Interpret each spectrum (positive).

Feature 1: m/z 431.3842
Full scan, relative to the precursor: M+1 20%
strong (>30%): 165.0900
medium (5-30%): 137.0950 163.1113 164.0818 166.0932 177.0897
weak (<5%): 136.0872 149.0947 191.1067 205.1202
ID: [M+H]+ of C29H50O2: alpha-Tocopherol, Cc1c(C)c2c(c(C)c1O)CCC(C)(CCCC(C)CCCC(C)CCCC(C)C)O2, or an isomer much like it. Class: Prenol lipids. Retention 637 s. Energy setting: 32.
Peak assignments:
  137.0950 C9H13O+
  163.1113 C11H15O+
  164.0818 C10H12O2+•
  165.0900 C10H13O2+
  177.0897 C11H13O2+
  205.1202 C13H17O2+
Possible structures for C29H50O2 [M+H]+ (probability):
  0.13 alpha-Tocopherol, Cc1c(C)c2c(c(C)c1O)CCC(C)(CCCC(C)CCCC(C)CCCC(C)C)O2
  0.87 something else

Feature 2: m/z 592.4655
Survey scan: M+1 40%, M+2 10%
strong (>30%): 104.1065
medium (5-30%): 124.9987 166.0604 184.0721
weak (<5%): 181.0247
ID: Lipid LPC O-24:1 (C32H66NO6P, [M+H]+); chains and positions are not fixed. Retention 635 s. Energy setting: 45.
Peak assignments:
  104.1065 C5H14NO+
  124.9987 C2H6O4P+
  184.0721 C5H15NO4P+

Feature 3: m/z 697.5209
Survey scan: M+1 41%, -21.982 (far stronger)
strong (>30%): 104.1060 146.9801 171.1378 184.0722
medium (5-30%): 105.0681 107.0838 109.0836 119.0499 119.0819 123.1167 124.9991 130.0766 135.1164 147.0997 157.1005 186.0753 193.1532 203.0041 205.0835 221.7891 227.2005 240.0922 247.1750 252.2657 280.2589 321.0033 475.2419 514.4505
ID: The ion is C37H75N2NaO6P+. Another ion of the same compound would help confirm this. Retention 638 s. Energy setting: 53.
Peak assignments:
  104.1060 C5H14NO+
  107.0838 C8H11+
  123.1167 C9H15+
  135.1164 C10H15+
  146.9801 C2H5NaO4P+
  147.0997 C7H15O3+
  157.1005 C12H13+
  193.1532 C8H21N2O3+
  205.0835 C12H13O3+
  247.1750 C13H24N2NaO+
  252.2657 C17H34N+
  280.2589 C16H35NNaO+

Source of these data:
Sample origin: Homo sapiens
MS platform: Agilent 6550 QTOF
Material: follicular fluid
Method: RPLC positive mode
This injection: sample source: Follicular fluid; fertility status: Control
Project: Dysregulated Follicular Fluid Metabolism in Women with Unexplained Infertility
